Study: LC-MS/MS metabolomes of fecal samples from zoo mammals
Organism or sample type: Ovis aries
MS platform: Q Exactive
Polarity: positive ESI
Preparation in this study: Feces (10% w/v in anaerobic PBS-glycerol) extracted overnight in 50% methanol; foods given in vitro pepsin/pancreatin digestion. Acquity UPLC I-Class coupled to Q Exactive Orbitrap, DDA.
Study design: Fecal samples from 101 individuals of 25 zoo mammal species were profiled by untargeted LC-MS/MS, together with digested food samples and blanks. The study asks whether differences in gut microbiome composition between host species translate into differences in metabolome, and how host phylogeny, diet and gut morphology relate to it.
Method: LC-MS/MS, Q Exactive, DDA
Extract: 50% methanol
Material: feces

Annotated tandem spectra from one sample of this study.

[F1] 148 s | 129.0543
{{55.0182, 12%} <C3H3O+ (C3H6O2 lost)>,{57.0338, 100%} <C3H5O+ (C3H4O2 lost)>,{73.0284, 40%} <C3H5O2+ (C3H4O lost)>,{84.0150, 5%},{86.0114, 4%},{93.0201, 4%},{95.0167, 4%},{129.0546, 71%} <C6H9O3+ precursor>}
Identity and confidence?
Ion formula C6H9O3+; adduct and structure open. Confidence 0.99.

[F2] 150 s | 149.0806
{{57.0338, 100%} <C3H5O+ (C3H8O3 lost)>,{59.0494, 11%} <C3H7O+ (C3H6O3 lost)>,{75.0441, 71%} <C3H7O2+ (C3H6O2 lost)>,{87.0441, 29%} <C4H7O2+ (C2H6O2 lost)>,{93.0697, 9%},{97.0075, 17%},{101.0594, 10%} <C5H9O2+ (CH4O2 lost)>,{130.0082, 11%},{131.0702, 18%} <C6H11O3+ (H2O lost)>,{149.0818, 15%} <C6H13O4+ precursor>}
What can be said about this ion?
Ion formula C6H13O4+; adduct and structure open. Confidence 0.99.

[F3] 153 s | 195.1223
{{57.0338, 12%} <C3H5O+>,{59.0494, 33%} <C3H7O+>,{71.0492, 100%} <C4H7O+>,{73.0648, 19%} <C4H9O+>,{89.0596, 69%} <C4H9O2+>,{109.9588, 12%},{112.9909, 32%},{113.9637, 25%},{131.0015, 29%},{149.0122, 12%}}
What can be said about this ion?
Likely formula C8H18O5 ([M+H]+, ion C8H19O5+). Confidence 0.96.
Chance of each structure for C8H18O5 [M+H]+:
0.14 3-(2,3-dimethoxypropoxy)propane-1,2-diol, COCC(COCC(O)CO)OC
0.05 3-(3-hydroxy-2-methoxypropoxy)-2-methoxypropan-1-ol, COC(CO)COCC(CO)OC
0.04 1-(2-hydroxy-3-methoxypropoxy)-3-methoxypropan-2-ol, COCC(O)COCC(O)COC
0.03 2-(1-hydroxy-3-methoxypropan-2-yl)oxy-3-methoxypropan-1-ol, COCC(CO)OC(CO)COC
0.03 3-(1,3-dimethoxypropan-2-yloxy)propane-1,2-diol, COCC(COC)OCC(O)CO
0.71 something else

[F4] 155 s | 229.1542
{{70.0652, 42%} <C4H8N+>,{86.0964, 64%} <C5H12N+>,{116.0706, 100%} <C5H10NO2+>,{154.9816, 11%},{164.9845, 33%},{188.0002, 10%},{199.0079, 20%},{209.0597, 24%},{211.0076, 7%},{229.1545, 13%} <C11H21N2O3+ precursor>}
Which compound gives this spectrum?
Likely formula C11H20N2O3 ([M+H]+, ion C11H21N2O3+). Likely class: Carboxylic acids and derivatives. Confidence 0.93.
Chance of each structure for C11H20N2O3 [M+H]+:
0.17 H-Ile-Pro-OH, CCC(C)C(N)C(=O)N1CCCC1C(=O)O
0.12 Leucylproline, CC(C)CC(N)C(=O)N1CCCC1C(=O)O
0.71 something else

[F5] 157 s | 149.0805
{{57.0338, 100%} <C3H5O+ (C3H8O3 lost)>,{59.0494, 13%} <C3H7O+ (C3H6O3 lost)>,{75.0440, 80%} <C3H7O2+ (C3H6O2 lost)>,{84.0151, 12%},{87.0440, 30%} <C4H7O2+ (C2H6O2 lost)>,{97.0076, 23%},{101.0597, 10%} <C5H9O2+ (CH4O2 lost)>,{121.0281, 10%},{131.0702, 19%} <C6H11O3+ (H2O lost)>,{149.0813, 19%} <C6H13O4+ precursor>}
Identity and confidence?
Ion formula C6H13O4+; adduct and structure open. Confidence 0.99.

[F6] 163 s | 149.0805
{{57.0338, 100%} <C3H5O+ (C3H8O3 lost)>,{59.0494, 11%} <C3H7O+ (C3H6O3 lost)>,{75.0441, 76%} <C3H7O2+ (C3H6O2 lost)>,{84.0150, 11%},{87.0442, 35%} <C4H7O2+ (C2H6O2 lost)>,{93.0699, 10%},{97.0076, 22%},{121.0645, 11%},{131.0707, 16%} <C6H11O3+ (H2O lost)>,{149.0816, 20%} <C6H13O4+ precursor>}
What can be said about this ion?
Ion formula C6H13O4+; adduct and structure open. Confidence 0.99.

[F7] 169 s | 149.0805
{{57.0338, 100%} <C3H5O+ (C3H8O3 lost)>,{59.0495, 16%} <C3H7O+ (C3H6O3 lost)>,{75.0440, 84%} <C3H7O2+ (C3H6O2 lost)>,{87.0441, 29%} <C4H7O2+ (C2H6O2 lost)>,{93.0203, 13%},{97.0075, 30%},{121.0648, 13%},{130.0082, 16%},{131.0704, 18%} <C6H11O3+ (H2O lost)>,{149.0819, 23%} <C6H13O4+ precursor>}
Annotation?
Ion formula C6H13O4+; adduct and structure open. Confidence 0.99.

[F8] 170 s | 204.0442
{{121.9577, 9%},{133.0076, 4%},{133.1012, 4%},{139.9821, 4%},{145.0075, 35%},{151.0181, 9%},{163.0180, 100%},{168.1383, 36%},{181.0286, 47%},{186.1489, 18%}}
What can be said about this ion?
Unknown.

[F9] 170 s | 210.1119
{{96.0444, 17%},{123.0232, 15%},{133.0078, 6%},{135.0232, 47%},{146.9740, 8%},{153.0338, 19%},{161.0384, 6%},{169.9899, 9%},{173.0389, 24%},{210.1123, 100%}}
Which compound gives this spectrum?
No annotation.

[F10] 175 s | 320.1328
{{82.0650, 19%} <C5H8N+>,{110.0600, 65%} <C6H8NO+>,{111.0440, 22%} <C6H7O2+>,{126.0550, 11%} <C6H8NO2+>,{128.0704, 19%} <C6H10NO2+>,{143.1181, 12%},{152.0706, 100%} <C8H10NO2+>,{183.0657, 12%} <C9H11O4+>,{200.0915, 34%} <C9H14NO4+>,{260.1494, 23%}}
Which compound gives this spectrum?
Ion formula C13H22NO8+; adduct and structure open. Confidence 0.99.

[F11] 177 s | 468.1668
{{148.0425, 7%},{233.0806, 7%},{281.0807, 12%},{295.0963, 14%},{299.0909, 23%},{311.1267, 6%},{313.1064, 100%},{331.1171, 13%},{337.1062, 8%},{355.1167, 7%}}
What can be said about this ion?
Not annotated.

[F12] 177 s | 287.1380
{{86.0964, 37%} <C5H12N+>,{140.0705, 55%} <C7H10NO2+>,{146.0600, 53%} <C9H8NO+>,{147.0676, 59%} <C9H9NO+•>,{148.0758, 68%} <C9H10NO+>,{242.1173, 88%} <C15H16NO2+ (CH3NO lost)>,{243.1492, 90%} <C15H19N2O+ (CO2 lost)>,{269.1279, 76%} <C16H17N2O2+ (H2O lost)>,{270.1122, 100%} <C16H16NO3+ (NH3 lost)>,{287.1404, 66%} <C16H19N2O3+ precursor>}
Identity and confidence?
Ion formula C16H19N2O3+; adduct and structure open. Confidence 0.99.

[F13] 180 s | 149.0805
{{57.0338, 100%} <C3H5O+ (C3H8O3 lost)>,{75.0441, 88%} <C3H7O2+ (C3H6O2 lost)>,{84.0151, 24%},{87.0441, 38%} <C4H7O2+ (C2H6O2 lost)>,{97.0076, 35%},{120.0234, 18%},{121.0281, 19%},{130.0079, 18%},{131.0703, 24%} <C6H11O3+ (H2O lost)>,{149.0807, 29%} <C6H13O4+ precursor>}
What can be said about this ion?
Ion formula C6H13O4+; adduct and structure open. Confidence 0.99.

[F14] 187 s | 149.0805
{{57.0338, 100%} <C3H5O+ (C3H8O3 lost)>,{75.0441, 74%} <C3H7O2+ (C3H6O2 lost)>,{84.0150, 33%},{87.0441, 33%} <C4H7O2+ (C2H6O2 lost)>,{93.0205, 20%},{97.0076, 32%},{107.9598, 19%},{121.0284, 20%},{131.0695, 22%} <C6H11O3+ (H2O lost)>,{149.0815, 22%} <C6H13O4+ precursor>}
What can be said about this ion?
Ion formula C6H13O4+; adduct and structure open. Confidence 0.99.

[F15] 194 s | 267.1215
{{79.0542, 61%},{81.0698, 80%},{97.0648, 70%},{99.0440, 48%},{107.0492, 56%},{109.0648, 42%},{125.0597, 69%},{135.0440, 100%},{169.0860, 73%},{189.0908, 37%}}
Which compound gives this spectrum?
Unassigned.

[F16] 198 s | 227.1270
{{119.0857, 5%} <C9H11+>,{121.1012, 100%} <C9H13+>,{145.1010, 3%},{149.0958, 3%},{163.1117, 22%} <C11H15O+ (CH2O2 + H2O lost)>,{167.1066, 3%},{181.1221, 14%} <C11H17O2+ (CH2O2 lost)>,{191.1065, 25%} <C12H15O2+ (2 H2O lost)>,{209.1169, 6%} <C12H17O3+ (H2O lost)>,{227.1270, 7%} <C12H19O4+ precursor>}
What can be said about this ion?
Likely formula C12H18O4 ([M+H]+, ion C12H19O4+). Confidence 0.71.
Chance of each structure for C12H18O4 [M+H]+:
0.14 12-hydroxyjasmonic acid, O=C(O)CC1CCC(=O)C1CC=CCCO
0.14 5-[4-(5-oxooxolan-2-yl)butyl]oxolan-2-one, O=C1CCC(CCCCC2CCC(=O)O2)O1
0.72 something else

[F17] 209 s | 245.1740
{{83.0856, 13%} <C6H11+>,{107.0855, 22%} <C8H11+>,{109.1013, 9%} <C8H13+>,{121.1014, 13%} <C9H13+>,{125.0597, 10%} <C7H9O2+>,{139.0754, 13%},{153.0914, 14%},{163.1481, 100%} <C12H19+ (CH6O4 lost)>,{191.1430, 19%} <C13H19O+ (3 H2O lost)>,{209.1533, 55%} <C13H21O2+ (2 H2O lost)>}
Which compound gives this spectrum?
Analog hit: 3-hydroxylauric acid | CCCCCCCCCC(O)CC(=O)O | [M+H]+ | delta +27.9949 | +CO. (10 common, 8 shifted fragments) Ion C13H25O4+, neutral C13H24O4. Treat the relationship as a lead only.

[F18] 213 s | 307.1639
{{126.0913, 4%} <C7H12NO+>,{136.0757, 4%},{138.0913, 33%} <C8H12NO+>,{152.0706, 17%} <C8H10NO2+>,{164.0705, 100%} <C9H10NO2+>,{170.0812, 4%},{182.0811, 23%} <C9H12NO3+>,{289.1419, 3%}}
Annotation?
Ion formula C16H23N2O4+; adduct and structure open. Confidence 0.99.

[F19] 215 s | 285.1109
{{107.0492, 44%} <C7H7O+>,{195.1496, 16%},{207.0814, 26%},{221.0959, 32%} <C16H13O+ (CH2O2 + H2O lost)>,{225.0911, 100%} <C15H13O2+ (C2H4O2 lost)>,{239.1070, 19%} <C16H15O2+ (CH2O2 lost)>,{249.0907, 57%} <C17H13O2+ (2 H2O lost)>,{256.1779, 31%},{266.1388, 20%},{267.1011, 92%} <C17H15O3+ (H2O lost)>}
Which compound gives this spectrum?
Likely formula C17H16O4 ([M+H]+, ion C17H17O4+). Confidence 0.90.

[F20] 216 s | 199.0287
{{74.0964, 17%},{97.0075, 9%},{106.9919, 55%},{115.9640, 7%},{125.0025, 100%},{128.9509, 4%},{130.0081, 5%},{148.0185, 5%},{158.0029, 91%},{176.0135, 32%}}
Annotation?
Not annotated.

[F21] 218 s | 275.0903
{{107.0491, 7%} <C7H7O+>,{119.0492, 18%} <C8H7O+>,{135.0440, 29%} <C8H7O2+>,{183.0803, 5%} <C13H11O+ (C2H4O4 lost)>,{211.0753, 11%} <C14H11O2+ (CH2O2 + H2O lost)>,{229.0857, 100%} <C14H13O3+ (CH2O2 lost)>}
What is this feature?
Likely formula C15H14O5 ([M+H]+, ion C15H15O5+). Likely class: Stilbenes. Confidence 0.97.

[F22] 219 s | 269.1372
{{85.0648, 32%} <C5H9O+>,{109.0647, 56%} <C7H9O+>,{127.0753, 100%} <C7H11O2+>,{137.0595, 42%} <C8H9O2+>,{187.1118, 56%} <C13H15O+ (CH6O4 lost)>,{191.1067, 32%} <C12H15O2+ (C2H6O3 lost)>,{205.1220, 45%} <C13H17O2+ (CH2O2 + H2O lost)>,{209.1171, 42%} <C12H17O3+ (C2H4O2 lost)>,{233.1169, 29%} <C14H17O3+ (2 H2O lost)>,{251.1274, 34%} <C14H19O4+ (H2O lost)>}
Identity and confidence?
Ion formula C14H21O5+; adduct and structure open. Confidence 0.99.

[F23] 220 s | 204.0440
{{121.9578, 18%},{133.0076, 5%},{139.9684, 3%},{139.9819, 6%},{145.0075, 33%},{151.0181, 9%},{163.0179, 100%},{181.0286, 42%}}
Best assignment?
Not annotated.

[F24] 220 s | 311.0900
{{107.0489, 16%} <C7H7O+>,{126.0915, 6%},{145.0648, 5%} <C10H9O+>,{221.0961, 10%} <C16H13O+ (C2H2O4 lost)>,{237.0907, 12%} <C16H13O2+ (C2H2O3 lost)>,{247.0751, 100%} <C17H11O2+ (CH2O2 + H2O lost)>,{249.0904, 10%} <C17H13O2+ (CH2O3 lost)>,{265.0855, 84%} <C17H13O3+ (CH2O2 lost)>,{293.0805, 36%} <C18H13O4+ (H2O lost)>,{311.0902, 6%} <C18H15O5+ precursor>}
Annotation?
Ion formula C18H15O5+; adduct and structure open. Confidence 1.00.

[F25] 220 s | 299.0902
{{211.0750, 5%} <C14H11O2+ (C3H4O3 lost)>,{225.0907, 19%} <C15H13O2+ (C2H2O3 lost)>,{253.0856, 92%} <C16H13O3+ (CH2O2 lost)>,{257.0804, 40%} <C15H13O4+ (C2H2O lost)>,{258.0835, 3%},{271.0960, 9%} <C16H15O4+ (CO lost)>,{281.0801, 5%} <C17H13O4+ (H2O lost)>,{299.0909, 100%} <C17H15O5+ precursor>}
What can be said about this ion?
Ion formula C17H15O5+; adduct and structure open. Confidence 1.00.

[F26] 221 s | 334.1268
{{225.0907, 13%} <C15H13O2+>,{253.0856, 62%} <C16H13O3+ (CH7NO3 lost)>,{257.0804, 28%} <C15H13O4+ (C2H7NO2 lost)>,{271.0960, 92%} <C16H15O4+ (CH5NO2 lost)>,{281.0804, 16%} <C17H13O4+ (2 H2O + NH3 lost)>,{299.0909, 100%} <C17H15O5+ (H2O + NH3 lost)>}
Annotation?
Ion formula C17H20NO6+; adduct and structure open. Confidence 1.00.

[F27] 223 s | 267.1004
{{107.0490, 90%} <C7H7O+>,{145.0647, 28%} <C10H9O+>,{147.0440, 11%} <C9H7O2+>,{173.0596, 11%} <C11H9O2+ (C6H6O lost)>,{207.0799, 10%} <C15H11O+ (C2H4O2 lost)>,{221.0959, 50%} <C16H13O+ (CH2O2 lost)>,{225.0908, 47%} <C15H13O2+ (C2H2O lost)>,{239.1063, 16%} <C16H15O2+ (CO lost)>,{249.0908, 57%} <C17H13O2+ (H2O lost)>,{267.1009, 100%} <C17H15O3+ precursor>}
What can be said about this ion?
Ion formula C17H15O3+; adduct and structure open. Confidence 1.00.

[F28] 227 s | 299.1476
{{69.0336, 86%} <C4H5O+>,{83.0491, 28%} <C5H7O+>,{85.0283, 20%} <C4H5O2+>,{107.0855, 40%} <C8H11+>,{111.0441, 33%} <C6H7O2+>,{129.0545, 41%} <C6H9O3+>,{135.0803, 100%} <C9H11O+>,{147.0650, 16%} <C6H11O4+>,{253.0854, 22%},{263.1063, 13%}}
Annotation?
Likely formula C15H22O6 ([M+H]+, ion C15H23O6+). Confidence 0.97.
Chance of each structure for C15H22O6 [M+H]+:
0.14 Cc1ccc(C2OCC(O)C(C(O)C(O)CO)O2)cc1C
0.11 Cc1ccc(C2OC(CO)C(O)C(C(O)CO)O2)cc1C
0.05 Cc1ccc(C2OCC(O)C(C(O)C(O)CO)O2)c(C)c1
0.70 something else

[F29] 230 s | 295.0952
{{211.0749, 1%} <C14H11O2+ (C4H4O2 lost)>,{221.0958, 1%} <C16H13O+ (C2H2O3 lost)>,{225.0907, 11%} <C15H13O2+ (C3H2O2 lost)>,{239.1062, 2%} <C16H15O2+ (C2O2 lost)>,{249.0906, 21%} <C17H13O2+ (CH2O2 lost)>,{253.0855, 28%} <C16H13O3+ (C2H2O lost)>,{254.0890, 2%},{267.1011, 8%} <C17H15O3+ (CO lost)>,{277.0854, 7%} <C18H13O3+ (H2O lost)>,{295.0959, 100%} <C18H15O4+ precursor>}
What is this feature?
Ion formula C18H15O4+; adduct and structure open. Confidence 1.00.

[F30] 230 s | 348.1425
{{225.0907, 4%} <C15H13O2+>,{249.0907, 5%} <C17H13O2+ (CH9NO4 lost)>,{253.0856, 17%} <C16H13O3+ (C2H9NO3 lost)>,{267.1012, 11%} <C17H15O3+ (CH7NO3 lost)>,{295.0960, 100%} <C18H15O4+ (2 H2O + NH3 lost)>,{313.1065, 7%} <C18H17O5+ (H2O + NH3 lost)>}
Which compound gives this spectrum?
Ion formula C18H22NO6+; adduct and structure open. Confidence 0.99.

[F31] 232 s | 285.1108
{{107.0490, 38%} <C7H7O+>,{145.0646, 15%} <C10H9O+>,{207.0802, 12%} <C15H11O+ (C2H6O3 lost)>,{219.0802, 13%} <C16H11O+ (CH6O3 lost)>,{221.0964, 26%} <C16H13O+ (CH2O2 + H2O lost)>,{225.0907, 100%} <C15H13O2+ (C2H4O2 lost)>,{231.0801, 29%} <C17H11O+ (3 H2O lost)>,{235.0753, 14%} <C16H11O2+ (CH6O2 lost)>,{249.0906, 83%} <C17H13O2+ (2 H2O lost)>,{267.1009, 32%} <C17H15O3+ (H2O lost)>}
Identity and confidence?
Ion formula C17H17O4+; adduct and structure open. Confidence 1.00.

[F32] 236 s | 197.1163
{{93.0698, 6%} <C7H9+>,{107.0854, 23%} <C8H11+ (C3H6O3 lost)>,{113.9637, 4%},{133.1011, 19%} <C10H13+ (CH2O2 + H2O lost)>,{135.1167, 55%} <C10H15+ (CH2O3 lost)>,{151.1119, 5%} <C10H15O+ (CH2O2 lost)>,{161.0960, 23%} <C11H13O+ (2 H2O lost)>,{179.1065, 100%} <C11H15O2+ (H2O lost)>,{197.1170, 100%} <C11H17O3+ precursor>}
Annotation?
[M+H]+ of Loliolide (C11H16O3); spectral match. C1C(O)CC(C)(C)C2=CC(=O)OC12C

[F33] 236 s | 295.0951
{{107.0491, 10%} <C7H7O+>,{173.0599, 2%},{221.0963, 9%} <C16H13O+ (C2H2O3 lost)>,{225.0904, 3%},{249.0906, 25%} <C17H13O2+ (CH2O2 lost)>,{267.1013, 71%} <C17H15O3+ (CO lost)>,{277.0862, 11%} <C18H13O3+ (H2O lost)>,{295.0961, 100%} <C18H15O4+ precursor>}
What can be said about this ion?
Ion formula C18H15O4+; adduct and structure open. Confidence 1.00.

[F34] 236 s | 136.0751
{{91.0542, 14%} <C7H7+ (CH3NO lost)>,{93.0697, 9%} <C7H9+ (HNCO lost)>,{95.0490, 4%} <C6H7O+ (C2H3N lost)>,{107.0856, 13%},{108.0444, 6%} <C6H6NO+ (C2H4 lost)>,{108.0808, 5%} <C7H10N+ (CO lost)>,{108.0884, 3%},{113.9638, 4%},{126.0547, 4%},{136.0756, 100%} <C8H10NO+ precursor>}
Identity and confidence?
Ion formula C8H10NO+; adduct and structure open. Confidence 1.00.

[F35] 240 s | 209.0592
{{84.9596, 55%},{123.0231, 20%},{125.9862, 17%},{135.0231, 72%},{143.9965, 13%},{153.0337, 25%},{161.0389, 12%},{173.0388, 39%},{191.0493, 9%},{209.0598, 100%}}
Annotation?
Ion formula C14H9O2+; adduct and structure open. Possibly formed in the source. Confidence 0.92.

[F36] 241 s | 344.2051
{{100.0756, 100%} <C5H10NO+>,{111.0440, 11%} <C6H7O2+>,{118.0862, 16%} <C5H12NO2+>,{163.1116, 20%} <C11H15O+>,{173.0960, 8%} <C12H13O+>,{181.1221, 25%} <C11H17O2+>,{191.1064, 34%},{209.1169, 8%} <C12H17O3+>,{227.1275, 21%} <C12H19O4+>,{326.1957, 13%} <C17H28NO5+ (H2O lost)>}
Annotation?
Likely formula C17H29NO6 ([M+H]+, ion C17H30NO6+). Confidence 0.72.

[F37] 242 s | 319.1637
{{124.0757, 3%},{138.0915, 4%} <C8H12NO+>,{148.0756, 100%} <C9H10NO+>,{149.0834, 3%},{166.0862, 96%} <C9H12NO2+>,{194.0811, 63%} <C10H12NO3+>,{231.1492, 8%} <C14H19N2O+ (C3H4O3 lost)>,{259.1439, 5%} <C15H19N2O2+ (C2H4O2 lost)>,{273.1594, 24%} <C16H21N2O2+ (CH2O2 lost)>,{301.1534, 5%} <C17H21N2O3+ (H2O lost)>}
Which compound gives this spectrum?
Likely formula C17H22N2O4 ([M+H]+, ion C17H23N2O4+). Confidence 0.95.

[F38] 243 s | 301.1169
{{107.0491, 8%} <C7H7O+>,{148.0757, 48%} <C9H10NO+>,{159.1168, 4%} <C12H15+>,{227.0817, 5%} <C13H11N2O2+ (C3H6O2 lost)>,{227.1181, 10%} <C14H15N2O+ (C2H2O3 lost)>,{241.0961, 9%} <C14H13N2O2+ (C2H4O2 lost)>,{255.0680, 5%},{255.1127, 100%} <C15H15N2O2+ (CH2O2 lost)>,{259.1448, 5%},{283.1042, 11%}}
Identity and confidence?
Likely formula C16H16N2O4 ([M+H]+, ion C16H17N2O4+). Confidence 0.86.
